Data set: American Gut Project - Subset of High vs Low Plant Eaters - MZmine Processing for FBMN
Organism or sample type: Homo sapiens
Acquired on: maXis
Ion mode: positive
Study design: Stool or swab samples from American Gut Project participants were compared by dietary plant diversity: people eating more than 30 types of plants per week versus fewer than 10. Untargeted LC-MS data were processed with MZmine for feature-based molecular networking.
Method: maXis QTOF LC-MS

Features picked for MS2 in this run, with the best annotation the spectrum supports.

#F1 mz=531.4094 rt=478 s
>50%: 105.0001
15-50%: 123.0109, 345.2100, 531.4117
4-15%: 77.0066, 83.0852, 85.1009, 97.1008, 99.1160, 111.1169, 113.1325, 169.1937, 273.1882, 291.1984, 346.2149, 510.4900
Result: Level 2: C30H58O5S | [M+H]+ | CCCCCCCCCCCCOC(=O)CCSCCC(=O)OCCCCCCC(O)CCCCC Branching and double-bond position are not determined by this spectrum.
Peaks:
  83.0852 C6H11+
  85.1009 C6H13+
  97.1008 C7H13+
  99.1160 C7H15+
  105.0001 C3H5O2S+
  111.1169 C8H15+
  113.1325 C8H17+
  123.0109 C3H7O3S+
  169.1937 C12H25+
  273.1882 C15H29O2S+
  291.1984 C15H31O3S+
  531.4117 C30H59O5S+ precursor

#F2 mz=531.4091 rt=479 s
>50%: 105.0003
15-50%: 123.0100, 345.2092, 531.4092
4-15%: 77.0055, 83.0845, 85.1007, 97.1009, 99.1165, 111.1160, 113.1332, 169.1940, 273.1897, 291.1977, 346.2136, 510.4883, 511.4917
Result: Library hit: CCCCCCCCCCCCOC(=O)CCSCCC(=O)OCCCCCCC(O)CCCCC; C30H58O5S; [M+H]+. Chain, branch and double-bond positions are not determined.
Peaks:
  77.0055 C2H5OS+
  83.0845 C6H11+
  85.1007 C6H13+
  97.1009 C7H13+
  99.1165 C7H15+
  105.0003 C3H5O2S+
  111.1160 C8H15+
  123.0100 C3H7O3S+
  169.1940 C12H25+
  291.1977 C15H31O3S+
  345.2092 C18H33O4S+ (loss of C12H26O)
  531.4092 C30H59O5S+ precursor

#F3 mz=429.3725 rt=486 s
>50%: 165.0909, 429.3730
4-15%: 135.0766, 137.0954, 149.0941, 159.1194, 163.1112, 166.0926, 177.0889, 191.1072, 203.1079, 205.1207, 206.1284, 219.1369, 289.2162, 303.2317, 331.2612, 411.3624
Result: The ion is C29H49O2+. Class: Prenol lipids.
Ranked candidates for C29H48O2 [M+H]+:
  Cc1c(C)c2c(c(C)c1O)CCC(C)(C=CCC(C)CCCC(C)CCCC(C)C)O2 26%
  something else 74%
Peaks:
  137.0954 C9H13O+
  163.1112 C11H15O+
  165.0909 C10H13O2+
  205.1207 C13H17O2+
  219.1369 C14H19O2+
  289.2162 C19H29O2+ (loss of C10H20)
  303.2317 C20H31O2+ (loss of C9H18)
  331.2612 C22H35O2+ (loss of C7H14)
  429.3730 C29H49O2+ precursor

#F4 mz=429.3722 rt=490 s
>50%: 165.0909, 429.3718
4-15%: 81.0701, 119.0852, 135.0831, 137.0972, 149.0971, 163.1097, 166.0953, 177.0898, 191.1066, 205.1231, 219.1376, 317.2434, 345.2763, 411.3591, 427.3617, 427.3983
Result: The ion is C29H49O2+.
Peaks:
  81.0701 C6H9+
  119.0852 C9H11+
  165.0909 C10H13O2+
  177.0898 C11H13O2+
  191.1066 C12H15O2+
  219.1376 C14H19O2+
  345.2763 C23H37O2+ (loss of C6H12)
  429.3718 C29H49O2+ precursor

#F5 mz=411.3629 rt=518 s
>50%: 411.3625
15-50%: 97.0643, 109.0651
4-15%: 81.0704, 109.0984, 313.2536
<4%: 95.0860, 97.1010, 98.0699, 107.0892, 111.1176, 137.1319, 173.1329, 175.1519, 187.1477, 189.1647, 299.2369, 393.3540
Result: Ion C29H47O+, likely [M+H]+ of C29H46O; structure open. Class: Steroids and steroid derivatives.
Ranked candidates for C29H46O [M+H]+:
  Stigmasta-4,22-dien-3-one, CCC(C=CC(C)C1CCC2C3CCC4=CC(=O)CCC4(C)C3CCC12C)C(C)C 21%
  C=C(CCC(C)C1CCC2C3CCC4=CC(=O)CCC4(C)C3CCC12C)C(C)CC 3%
  something else 76%
Peaks:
  81.0704 C6H9+
  95.0860 C7H11+
  97.0643 C6H9O+
  97.1010 C7H13+
  109.0651 C7H9O+
  137.1319 C10H17+
  187.1477 C14H19+
  299.2369 C21H31O+ (loss of C8H16)
  411.3625 C29H47O+ precursor

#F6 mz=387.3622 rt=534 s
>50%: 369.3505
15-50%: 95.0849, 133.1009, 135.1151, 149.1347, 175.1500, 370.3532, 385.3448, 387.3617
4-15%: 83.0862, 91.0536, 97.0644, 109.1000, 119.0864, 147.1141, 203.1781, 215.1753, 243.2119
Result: The ion is C27H47O+. Class: Steroids and steroid derivatives.
Ranked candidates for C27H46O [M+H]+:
  5alpha-cholest-7-en-3beta-ol, CC(C)CCCC(C)C1CCC2C3=CCC4CC(O)CCC4(C)C3CCC21C 11%
  zymostenol, CC(C)CCCC(C)C1CCC2C3=C(CCC21C)C1(C)CCC(O)CC1CC3 6%
  Cholestan-3-One, CC(C)CCCC(C)C1CCC2C3CCC4CC(=O)CCC4(C)C3CCC12C 6%
  Doristerol, CC(C)CCCC(C)C1CCC2=C3CCC4CC(O)CCC4(C)C3CCC21C 5%
  something else 72%
Peaks:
  91.0536 C7H7+
  95.0849 C7H11+
  97.0644 C6H9O+
  109.1000 C8H13+
  133.1009 C10H13+
  203.1781 C15H23+ (loss of C12H24O)
  369.3505 C27H45+ (loss of H2O)
  387.3617 C27H47O+ precursor

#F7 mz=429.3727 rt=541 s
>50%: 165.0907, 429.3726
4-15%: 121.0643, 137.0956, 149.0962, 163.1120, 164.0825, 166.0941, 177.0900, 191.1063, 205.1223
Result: The ion is C29H49O2+. Class: Prenol lipids.
Peaks:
  121.0643 C8H9O+
  137.0956 C9H13O+
  149.0962 C10H13O+
  163.1120 C11H15O+
  164.0825 C10H12O2+•
  165.0907 C10H13O2+
  177.0900 C11H13O2+
  191.1063 C12H15O2+
  205.1223 C13H17O2+
  429.3726 C29H49O2+ precursor

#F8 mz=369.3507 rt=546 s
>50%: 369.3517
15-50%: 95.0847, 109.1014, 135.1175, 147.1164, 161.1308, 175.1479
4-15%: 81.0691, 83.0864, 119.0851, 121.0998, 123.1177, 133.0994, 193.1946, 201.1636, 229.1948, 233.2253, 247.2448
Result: The ion is C27H45+. Class: Steroids and steroid derivatives.
Peaks:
  81.0691 C6H9+
  95.0847 C7H11+
  109.1014 C8H13+
  119.0851 C9H11+
  121.0998 C9H13+
  147.1164 C11H15+
  175.1479 C13H19+ (loss of C14H26)
  193.1946 C14H25+ (loss of C13H20)
  201.1636 C15H21+ (loss of C12H24)
  229.1948 C17H25+ (loss of C10H20)
  233.2253 C17H29+ (loss of C10H16)

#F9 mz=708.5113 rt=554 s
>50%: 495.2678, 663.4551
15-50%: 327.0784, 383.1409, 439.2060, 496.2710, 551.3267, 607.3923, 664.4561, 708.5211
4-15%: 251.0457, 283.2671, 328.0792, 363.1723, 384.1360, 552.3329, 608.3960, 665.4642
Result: Unassigned.

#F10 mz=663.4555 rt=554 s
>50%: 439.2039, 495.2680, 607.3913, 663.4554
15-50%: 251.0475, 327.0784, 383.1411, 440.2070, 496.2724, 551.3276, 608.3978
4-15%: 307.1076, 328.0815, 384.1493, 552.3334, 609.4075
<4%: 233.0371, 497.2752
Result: Putatively Tris(2,4-di-tert-butylphenyl)phosphate (C42H63O4P, [M+H]+): CC(C)(C)c1ccc(OP(=O)(Oc2ccc(C(C)(C)C)cc2C(C)(C)C)Oc2ccc(C(C)(C)C)cc2C(C)(C)C)c(C(C)(C)C)c1. Belongs to Organic acids and derivatives / Organic phosphoric acids and derivatives. May be an in-source fragment of F9.
Peaks:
  551.3276 C34H48O4P+ (loss of C8H16)
  607.3913 C38H56O4P+ (loss of C4H8)
  608.3978 C38H57O4P+•
  663.4554 C42H64O4P+ precursor
